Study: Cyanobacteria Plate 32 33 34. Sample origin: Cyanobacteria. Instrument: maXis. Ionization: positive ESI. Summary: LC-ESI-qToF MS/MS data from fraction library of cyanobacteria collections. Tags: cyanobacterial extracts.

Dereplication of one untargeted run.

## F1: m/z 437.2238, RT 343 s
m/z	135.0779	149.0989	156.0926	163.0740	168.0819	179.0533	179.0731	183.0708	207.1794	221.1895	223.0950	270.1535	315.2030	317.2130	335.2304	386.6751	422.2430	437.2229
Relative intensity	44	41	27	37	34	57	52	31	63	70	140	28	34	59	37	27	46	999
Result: Level 4: C19H30FN8OS+.
Peak assignments: 437.2229 = C19H30FN8OS+ precursor; 335.2304 = C15H27N8O+; 223.0950 = C13H16FS+; 179.0731 = C8H8FN4+; 179.0533 = C10H11OS+; 168.0819 = C9H11FNO+; 156.0926 = C7H11FN3+; 149.0989 = C7H17OS+

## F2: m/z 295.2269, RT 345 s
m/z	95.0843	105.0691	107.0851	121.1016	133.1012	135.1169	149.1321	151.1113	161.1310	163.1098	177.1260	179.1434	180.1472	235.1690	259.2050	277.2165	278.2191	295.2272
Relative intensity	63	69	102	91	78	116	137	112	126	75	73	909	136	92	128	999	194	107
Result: FA 18:3;O, C18H30O3, [M+H]+ (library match). The places of the oxygens and of any double bond are not determined.
Peak assignments: 295.2272 = C18H31O3+ precursor; 277.2165 = C18H29O2+ loss of H2O; 259.2050 = C18H27O+ loss of 2 H2O; 235.1690 = C15H23O2+ loss of C3H8O; 179.1434 = C12H19O+; 151.1113 = C10H15O+; 149.1321 = C11H17+; 135.1169 = C10H15+; 133.1012 = C10H13+; 121.1016 = C9H13+; 107.0851 = C8H11+; 105.0691 = C8H9+

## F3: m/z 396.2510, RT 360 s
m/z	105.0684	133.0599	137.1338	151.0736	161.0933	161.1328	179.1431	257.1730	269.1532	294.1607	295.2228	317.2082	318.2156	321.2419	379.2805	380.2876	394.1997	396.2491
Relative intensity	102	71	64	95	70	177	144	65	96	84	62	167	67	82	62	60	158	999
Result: The ion is C23H35NNaO3+. Another ion of the same compound would help confirm this.
Peak assignments: 396.2491 = C23H35NNaO3+ precursor; 317.2082 = C18H30NaO3+ loss of C5H5N; 294.1607 = C18H23NaO2+•; 269.1532 = C18H21O2+; 179.1431 = C12H19O+; 161.1328 = C12H17+; 161.0933 = C9H14NaO+; 151.0736 = C7H12NaO2+

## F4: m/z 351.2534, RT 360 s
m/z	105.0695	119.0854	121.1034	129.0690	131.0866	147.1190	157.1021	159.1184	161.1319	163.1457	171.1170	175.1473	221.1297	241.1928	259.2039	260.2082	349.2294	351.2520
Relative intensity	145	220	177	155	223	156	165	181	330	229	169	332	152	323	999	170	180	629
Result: Likely formula C21H34O4 ([M+H]+, ion C21H35O4+). Another ion of the same compound would help confirm this.
Peak assignments: 351.2520 = C21H35O4+ precursor; 259.2039 = C18H27O+ loss of C3H8O3; 175.1473 = C13H19+; 171.1170 = C13H15+; 161.1319 = C12H17+; 157.1021 = C12H13+; 129.0690 = C10H9+; 119.0854 = C9H11+; 105.0695 = C8H9+

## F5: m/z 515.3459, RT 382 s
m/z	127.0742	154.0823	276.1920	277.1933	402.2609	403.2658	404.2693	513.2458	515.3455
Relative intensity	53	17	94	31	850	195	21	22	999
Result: The ion is C28H48N2NaO5+. Another ion of the same compound would help confirm this.
Peak assignments: 515.3455 = C28H48N2NaO5+ precursor; 276.1920 = C15H27NNaO2+

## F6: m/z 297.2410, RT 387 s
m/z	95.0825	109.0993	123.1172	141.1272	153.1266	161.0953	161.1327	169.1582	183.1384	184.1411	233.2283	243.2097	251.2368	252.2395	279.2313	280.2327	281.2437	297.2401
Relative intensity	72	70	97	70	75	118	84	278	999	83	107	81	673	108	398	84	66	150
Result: The ion is C18H33O3+.
Peak assignments: 297.2401 = C18H33O3+ precursor; 279.2313 = C18H31O2+ loss of H2O; 251.2368 = C17H31O+ loss of CH2O2; 243.2097 = C18H27+ loss of 3 H2O; 183.1384 = C11H19O2+; 169.1582 = C11H21O+; 161.1327 = C12H17+; 161.0953 = C11H13O+; 153.1266 = C10H17O+; 141.1272 = C9H17O+; 123.1172 = C9H15+

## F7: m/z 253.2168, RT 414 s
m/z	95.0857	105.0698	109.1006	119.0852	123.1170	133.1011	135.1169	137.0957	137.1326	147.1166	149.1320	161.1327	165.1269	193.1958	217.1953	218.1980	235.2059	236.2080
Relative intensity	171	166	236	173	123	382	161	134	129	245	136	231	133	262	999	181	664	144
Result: The ion is C16H29O2+.
Possible structures for C16H28O2 [M+H]+ (probability): 5-[(Z)-dodec-5-enyl]oxolan-2-one, CCCCCCC=CCCCCC1CCC(=O)O1 0.17; 6-[(Z)-undec-4-enyl]oxan-2-one, CCCCCCC=CCCCC1CCCC(=O)O1 0.04; 12-pentyl-1-oxacyclododec-7-en-2-one, CCCCCC1CCCC=CCCCCC(=O)O1 0.03; not listed 0.76
Peak assignments: 235.2059 = C16H27O+ loss of H2O; 217.1953 = C16H25+ loss of 2 H2O; 193.1958 = C14H25+ loss of C2H4O2; 165.1269 = C11H17O+ loss of C5H12O; 149.1320 = C11H17+; 137.1326 = C10H17+; 137.0957 = C9H13O+; 135.1169 = C10H15+; 133.1011 = C10H13+; 123.1170 = C9H15+; 119.0852 = C9H11+; 109.1006 = C8H13+; 105.0698 = C8H9+; 95.0857 = C7H11+

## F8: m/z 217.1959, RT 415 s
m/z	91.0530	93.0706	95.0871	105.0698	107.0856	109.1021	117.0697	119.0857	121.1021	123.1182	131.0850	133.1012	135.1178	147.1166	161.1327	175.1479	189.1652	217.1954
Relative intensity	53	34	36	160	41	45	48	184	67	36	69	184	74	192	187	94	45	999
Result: The ion is C16H25+.
Peak assignments: 217.1954 = C16H25+ precursor; 175.1479 = C13H19+ loss of C3H6; 161.1327 = C12H17+ loss of C4H8; 147.1166 = C11H15+ loss of C5H10; 135.1178 = C10H15+ loss of C6H10; 133.1012 = C10H13+ loss of C6H12; 131.0850 = C10H11+ loss of C6H14; 121.1021 = C9H13+ loss of C7H12; 119.0857 = C9H11+ loss of C7H14; 117.0697 = C9H9+; 109.1021 = C8H13+; 107.0856 = C8H11+; 105.0698 = C8H9+; 93.0706 = C7H9+

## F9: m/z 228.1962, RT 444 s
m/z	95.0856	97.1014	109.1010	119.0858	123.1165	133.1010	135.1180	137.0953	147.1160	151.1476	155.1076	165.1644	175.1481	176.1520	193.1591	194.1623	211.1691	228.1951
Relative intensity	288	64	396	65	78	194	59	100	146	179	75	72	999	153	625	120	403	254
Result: The ion is C13H26NO2+. Likely class: Fatty Acyls.
Peak assignments: 228.1951 = C13H26NO2+ precursor; 211.1691 = C13H23O2+ loss of NH3; 193.1591 = C13H21O+ loss of H2O + NH3; 175.1481 = C13H19+ loss of 2 H2O + NH3; 165.1644 = C12H21+ loss of CH5NO2; 155.1076 = C9H15O2+ loss of C4H11N; 151.1476 = C11H19+ loss of C2H7NO2; 147.1160 = C11H15+ loss of C2H11NO2; 133.1010 = C10H13+ loss of C3H13NO2; 123.1165 = C9H15+; 119.0858 = C9H11+; 109.1010 = C8H13+; 97.1014 = C7H13+; 95.0856 = C7H11+

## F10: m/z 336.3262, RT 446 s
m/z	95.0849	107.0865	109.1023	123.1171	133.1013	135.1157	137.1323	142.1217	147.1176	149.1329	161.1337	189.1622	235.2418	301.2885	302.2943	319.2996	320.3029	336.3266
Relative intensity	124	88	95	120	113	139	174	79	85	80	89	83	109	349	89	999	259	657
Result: Best ion formula, uncertain: C22H42NO+.
Peak assignments: 336.3266 = C22H42NO+ precursor; 319.2996 = C22H39O+ loss of NH3; 301.2885 = C22H37+ loss of H2O + NH3; 235.2418 = C17H31+; 149.1329 = C11H17+; 147.1176 = C11H15+; 142.1217 = C8H16NO+; 137.1323 = C10H17+; 135.1157 = C10H15+; 133.1013 = C10H13+; 123.1171 = C9H15+; 107.0865 = C8H11+; 95.0849 = C7H11+

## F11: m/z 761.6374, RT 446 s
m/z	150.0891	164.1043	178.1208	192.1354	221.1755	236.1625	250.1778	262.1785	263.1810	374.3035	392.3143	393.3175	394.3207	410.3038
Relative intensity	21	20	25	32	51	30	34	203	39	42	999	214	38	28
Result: No annotation.

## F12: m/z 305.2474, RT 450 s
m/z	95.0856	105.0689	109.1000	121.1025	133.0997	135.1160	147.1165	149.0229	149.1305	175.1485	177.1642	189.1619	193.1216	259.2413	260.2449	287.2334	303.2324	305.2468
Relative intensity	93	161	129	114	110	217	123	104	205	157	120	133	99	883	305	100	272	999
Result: Likely formula C20H32O2 ([M+H]+, ion C20H33O2+). Likely class: Prenol lipids.
Possible structures for C20H32O2 [M+H]+ (probability): 8(14)-Abietenic acid, CC(C)C1C=C2CCC3C(C)(C(=O)O)CCCC3(C)C2CC1 0.08; Dihydroisopimaric acid, CCC1(C)CCC2C(=CCC3C(C)(C(=O)O)CCCC23C)C1 0.05; not listed 0.87
Peak assignments: 305.2468 = C20H33O2+ precursor; 259.2413 = C19H31+ loss of CH2O2; 193.1216 = C12H17O2+; 177.1642 = C13H21+; 175.1485 = C13H19+; 147.1165 = C11H15+; 135.1160 = C10H15+; 109.1000 = C8H13+; 105.0689 = C8H9+; 95.0856 = C7H11+

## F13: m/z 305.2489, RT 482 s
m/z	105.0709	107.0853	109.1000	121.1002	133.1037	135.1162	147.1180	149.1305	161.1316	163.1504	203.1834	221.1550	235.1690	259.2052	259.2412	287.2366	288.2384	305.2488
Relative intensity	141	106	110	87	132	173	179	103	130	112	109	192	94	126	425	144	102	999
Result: The ion is C20H33O2+.
Peak assignments: 305.2488 = C20H33O2+ precursor; 287.2366 = C20H31O+ loss of H2O; 259.2412 = C19H31+ loss of CH2O2; 259.2052 = C18H27O+ loss of C2H6O; 235.1690 = C15H23O2+ loss of C5H10; 161.1316 = C12H17+; 135.1162 = C10H15+; 121.1002 = C9H13+; 107.0853 = C8H11+; 105.0709 = C8H9+

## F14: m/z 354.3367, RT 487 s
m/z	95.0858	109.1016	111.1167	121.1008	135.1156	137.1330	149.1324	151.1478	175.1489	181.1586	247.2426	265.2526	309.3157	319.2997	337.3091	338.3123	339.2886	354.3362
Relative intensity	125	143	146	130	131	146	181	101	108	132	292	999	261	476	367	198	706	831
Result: The ion is C22H44NO2+.
Peak assignments: 354.3362 = C22H44NO2+ precursor; 337.3091 = C22H41O2+ loss of NH3; 319.2997 = C22H39O+ loss of H2O + NH3; 309.3157 = C21H41O+ loss of CH3NO; 265.2526 = C18H33O+ loss of C4H11NO; 181.1586 = C12H21O+; 175.1489 = C13H19+; 151.1478 = C11H19+; 149.1324 = C11H17+; 137.1330 = C10H17+; 121.1008 = C9H13+; 111.1167 = C8H15+; 109.1016 = C8H13+; 95.0858 = C7H11+

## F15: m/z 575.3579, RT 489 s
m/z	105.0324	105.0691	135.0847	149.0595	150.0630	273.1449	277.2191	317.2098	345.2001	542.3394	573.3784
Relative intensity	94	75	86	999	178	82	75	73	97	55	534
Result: The ion is C33H51O8+. Another ion of the same compound would help confirm this.
Peak assignments: 317.2098 = C20H29O3+; 149.0595 = C9H9O2+; 105.0691 = C8H9+; 105.0324 = C7H5O+

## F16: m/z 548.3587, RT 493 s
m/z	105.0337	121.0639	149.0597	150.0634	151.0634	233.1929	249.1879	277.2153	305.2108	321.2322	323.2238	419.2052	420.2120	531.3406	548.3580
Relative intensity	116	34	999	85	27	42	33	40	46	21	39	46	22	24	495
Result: Likely formula C31H46O7 ([M+NH4]+, ion C31H50NO7+).
Possible structures for C31H46O7 [M+NH4]+ (probability): CC(C)(C)CC(C)(C)c1ccc(OCCOCCOCCOCCOCCOC(=O)c2ccccc2)cc1 (in silico) 0.16; CCCCCCCCc1ccc(OCCOCCOCCOCCOCCOC(=O)c2ccccc2)cc1 0.14; not listed 0.70
Peak assignments: 548.3580 = C31H50NO7+ precursor; 419.2052 = C23H31O7+; 305.2108 = C19H29O3+; 277.2153 = C18H29O2+; 149.0597 = C9H9O2+; 105.0337 = C7H5O+

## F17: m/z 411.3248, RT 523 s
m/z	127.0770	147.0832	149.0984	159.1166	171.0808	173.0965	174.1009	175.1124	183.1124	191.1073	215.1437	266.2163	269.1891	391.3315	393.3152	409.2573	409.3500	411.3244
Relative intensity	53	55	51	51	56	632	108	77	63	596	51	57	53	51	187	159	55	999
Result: Likely formula C28H42O2 ([M+H]+, ion C28H43O2+).
Possible structures (probability): C=C(CCC(C)C1CCC2C3=C(CCC21C)C1(C)CCC(O)CC1=CC3=O)C(C)C as [M+H]+ (in silico) 0.18; Ergosterol peroxide, CC(C)C(C)C=CC(C)C1CCC2C1(C)CCC1C23C=CC2(CC(O)CCC12C)OO3 as [M+H-H2O]+ 0.13; not listed 0.69
Peak assignments: 411.3244 = C28H43O2+ precursor; 393.3152 = C28H41O+ loss of H2O; 269.1891 = C19H25O+; 215.1437 = C15H19O+; 191.1073 = C12H15O2+; 175.1124 = C12H15O+; 173.0965 = C12H13O+; 171.0808 = C12H11O+; 159.1166 = C12H15+

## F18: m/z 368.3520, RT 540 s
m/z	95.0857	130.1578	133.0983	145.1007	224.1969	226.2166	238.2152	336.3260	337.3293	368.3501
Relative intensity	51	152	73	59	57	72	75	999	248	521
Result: Likely formula C23H45NO2 ([M+H]+, ion C23H46NO2+). Likely class: Fatty Acyls.
Peak assignments: 368.3501 = C23H46NO2+ precursor; 336.3260 = C22H42NO+ loss of CH4O; 238.2152 = C15H28NO+; 226.2166 = C14H28NO+; 145.1007 = C11H13+; 95.0857 = C7H11+

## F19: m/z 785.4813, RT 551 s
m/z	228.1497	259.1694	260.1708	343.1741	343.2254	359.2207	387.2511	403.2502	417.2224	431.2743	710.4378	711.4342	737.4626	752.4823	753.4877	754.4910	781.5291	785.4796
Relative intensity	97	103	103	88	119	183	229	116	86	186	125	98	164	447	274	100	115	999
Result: No annotation.

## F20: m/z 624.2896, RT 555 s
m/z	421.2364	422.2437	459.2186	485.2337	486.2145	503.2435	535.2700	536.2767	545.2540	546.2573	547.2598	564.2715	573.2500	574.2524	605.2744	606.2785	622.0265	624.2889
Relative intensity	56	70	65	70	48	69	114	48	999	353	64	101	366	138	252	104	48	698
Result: C35H36F2N7O2+ fits the precursor and fragments; [M+H]+ of C35H35F2N7O2. Structure not assigned.
Peak assignments: 624.2889 = C35H36F2N7O2+ precursor; 605.2744 = C35H33F2N7O+•; 573.2500 = C35H32FN5O2+•; 564.2715 = C33H32F2N7+ loss of C2H4O2; 536.2767 = C31H34N7O2+ loss of C4H2F2; 503.2435 = C32H31N4O2+; 486.2145 = C32H28N3O2+; 422.2437 = C23H29FN7+

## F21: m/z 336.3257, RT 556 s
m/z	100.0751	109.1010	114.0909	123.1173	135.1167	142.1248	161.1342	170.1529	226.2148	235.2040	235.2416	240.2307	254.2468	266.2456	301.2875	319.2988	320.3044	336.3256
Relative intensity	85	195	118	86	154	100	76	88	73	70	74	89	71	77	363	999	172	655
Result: The ion is C22H42NO+.
Peak assignments: 336.3256 = C22H42NO+ precursor; 319.2988 = C22H39O+ loss of NH3; 301.2875 = C22H37+ loss of H2O + NH3; 254.2468 = C16H32NO+ loss of C6H10; 240.2307 = C15H30NO+ loss of C7H12; 235.2416 = C17H31+; 235.2040 = C16H27O+; 170.1529 = C10H20NO+; 135.1167 = C10H15+; 123.1173 = C9H15+; 114.0909 = C6H12NO+; 109.1010 = C8H13+; 100.0751 = C5H10NO+

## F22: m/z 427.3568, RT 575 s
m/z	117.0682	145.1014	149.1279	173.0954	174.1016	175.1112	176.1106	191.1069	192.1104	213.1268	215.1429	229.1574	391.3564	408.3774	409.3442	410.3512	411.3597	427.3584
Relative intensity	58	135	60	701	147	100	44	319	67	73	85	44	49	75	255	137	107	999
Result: Likely formula C29H46O2 ([M+H]+, ion C29H47O2+). Likely class: Steroids and steroid derivatives.
Possible structures for C29H46O2 [M+H]+ (probability): CCC(CCC(C)C1CCC2C3=C(CCC21C)C1(C)CCC(O)CC1=CC3=O)C(C)C 0.31; not listed 0.69
Peak assignments: 427.3584 = C29H47O2+ precursor; 409.3442 = C29H45O+ loss of H2O; 229.1574 = C16H21O+; 215.1429 = C15H19O+; 213.1268 = C15H17O+; 191.1069 = C12H15O2+; 175.1112 = C12H15O+; 173.0954 = C12H13O+; 145.1014 = C11H13+

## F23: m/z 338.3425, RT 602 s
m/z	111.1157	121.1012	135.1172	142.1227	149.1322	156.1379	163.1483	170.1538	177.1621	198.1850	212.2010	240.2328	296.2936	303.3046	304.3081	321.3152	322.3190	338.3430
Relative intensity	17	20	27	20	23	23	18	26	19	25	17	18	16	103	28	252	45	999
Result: The ion is C22H44NO+. Likely class: Fatty Acyls.
Peak assignments: 338.3430 = C22H44NO+ precursor; 321.3152 = C22H41O+ loss of NH3; 303.3046 = C22H39+ loss of H2O + NH3; 296.2936 = C19H38NO+ loss of C3H6; 240.2328 = C15H30NO+ loss of C7H14; 212.2010 = C13H26NO+; 198.1850 = C12H24NO+; 170.1538 = C10H20NO+; 163.1483 = C12H19+; 156.1379 = C9H18NO+; 149.1322 = C11H17+; 142.1227 = C8H16NO+; 135.1172 = C10H15+; 121.1012 = C9H13+; 111.1157 = C8H15+

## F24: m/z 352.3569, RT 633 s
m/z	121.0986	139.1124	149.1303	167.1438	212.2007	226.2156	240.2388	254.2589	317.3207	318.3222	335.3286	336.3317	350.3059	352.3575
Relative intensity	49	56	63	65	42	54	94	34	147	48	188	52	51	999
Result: The ion is C23H46NO+.
Peak assignments: 352.3575 = C23H46NO+ precursor; 335.3286 = C23H43O+ loss of NH3; 317.3207 = C23H41+ loss of H2O + NH3; 226.2156 = C14H28NO+; 212.2007 = C13H26NO+; 167.1438 = C11H19O+; 139.1124 = C9H15O+

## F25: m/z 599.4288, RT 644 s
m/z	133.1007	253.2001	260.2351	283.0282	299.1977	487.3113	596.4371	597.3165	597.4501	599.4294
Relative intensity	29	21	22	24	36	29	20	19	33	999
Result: No confident match or formula.

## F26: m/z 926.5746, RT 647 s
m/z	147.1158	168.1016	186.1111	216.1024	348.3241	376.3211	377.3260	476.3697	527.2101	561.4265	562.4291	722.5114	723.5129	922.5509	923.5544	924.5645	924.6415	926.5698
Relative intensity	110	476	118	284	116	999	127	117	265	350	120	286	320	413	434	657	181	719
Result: Unassigned.

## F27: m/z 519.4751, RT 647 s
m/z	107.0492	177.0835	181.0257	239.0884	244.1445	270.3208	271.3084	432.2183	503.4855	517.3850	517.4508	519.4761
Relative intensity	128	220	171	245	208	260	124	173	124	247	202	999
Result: Unknown.

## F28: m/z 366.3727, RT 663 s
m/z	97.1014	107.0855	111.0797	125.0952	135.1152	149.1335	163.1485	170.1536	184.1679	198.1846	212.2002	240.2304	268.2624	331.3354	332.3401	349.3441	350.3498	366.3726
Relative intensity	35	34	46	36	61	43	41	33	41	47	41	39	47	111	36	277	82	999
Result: The ion is C24H48NO+. Likely class: Fatty Acyls.
Peak assignments: 366.3726 = C24H48NO+ precursor; 349.3441 = C24H45O+ loss of NH3; 331.3354 = C24H43+ loss of H2O + NH3; 268.2624 = C17H34NO+ loss of C7H14; 240.2304 = C15H30NO+; 212.2002 = C13H26NO+; 198.1846 = C12H24NO+; 170.1536 = C10H20NO+; 163.1485 = C12H19+; 125.0952 = C8H13O+; 111.0797 = C7H11O+; 107.0855 = C8H11+; 97.1014 = C7H13+

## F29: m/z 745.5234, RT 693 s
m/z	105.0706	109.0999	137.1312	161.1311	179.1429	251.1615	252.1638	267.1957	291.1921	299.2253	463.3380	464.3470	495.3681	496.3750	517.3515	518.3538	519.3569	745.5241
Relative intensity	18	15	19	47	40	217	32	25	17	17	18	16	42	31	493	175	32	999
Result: Likely formula C42H74O9 ([M+Na]+, ion C42H74NaO9+). Likely class: Glycerolipids.
Peak assignments: 745.5241 = C42H74NaO9+ precursor; 267.1957 = C16H27O3+; 251.1615 = C13H24NaO3+; 179.1429 = C12H19O+

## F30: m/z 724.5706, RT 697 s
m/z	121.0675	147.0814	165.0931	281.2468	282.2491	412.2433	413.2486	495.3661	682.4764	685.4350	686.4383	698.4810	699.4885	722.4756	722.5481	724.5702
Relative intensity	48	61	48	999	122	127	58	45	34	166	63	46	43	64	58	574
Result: No confident match or formula.

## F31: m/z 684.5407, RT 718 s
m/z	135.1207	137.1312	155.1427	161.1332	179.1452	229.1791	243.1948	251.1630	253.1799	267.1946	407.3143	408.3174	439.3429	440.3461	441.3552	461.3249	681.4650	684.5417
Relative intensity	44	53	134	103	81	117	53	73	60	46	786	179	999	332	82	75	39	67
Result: Likely formula C39H70O8 ([M+NH4]+, ion C39H74NO8+).
Peak assignments: 684.5417 = C39H74NO8+ precursor; 441.3552 = C26H49O5+; 439.3429 = C26H47O5+; 407.3143 = C25H43O4+; 267.1946 = C16H27O3+; 253.1799 = C15H25O3+; 251.1630 = C15H23O3+; 243.1948 = C14H27O3+; 229.1791 = C13H25O3+; 161.1332 = C12H17+; 155.1427 = C10H19O+

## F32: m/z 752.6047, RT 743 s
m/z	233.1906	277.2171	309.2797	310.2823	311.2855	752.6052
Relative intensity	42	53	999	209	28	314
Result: Likely formula C44H78O8 ([M+NH4]+, ion C44H82NO8+).
Possible structures for C44H78O8 [M+NH4]+ (probability): CCCCCCCCC=CCCCCCCCC(=O)OCCOCCOCCOCCOCCOCCOc1ccc(CCCCCCCC)cc1 (in silico) 0.20; not listed 0.80
Peak assignments: 752.6052 = C44H82NO8+ precursor; 309.2797 = C20H37O2+; 277.2171 = C18H29O2+; 233.1906 = C16H25O+
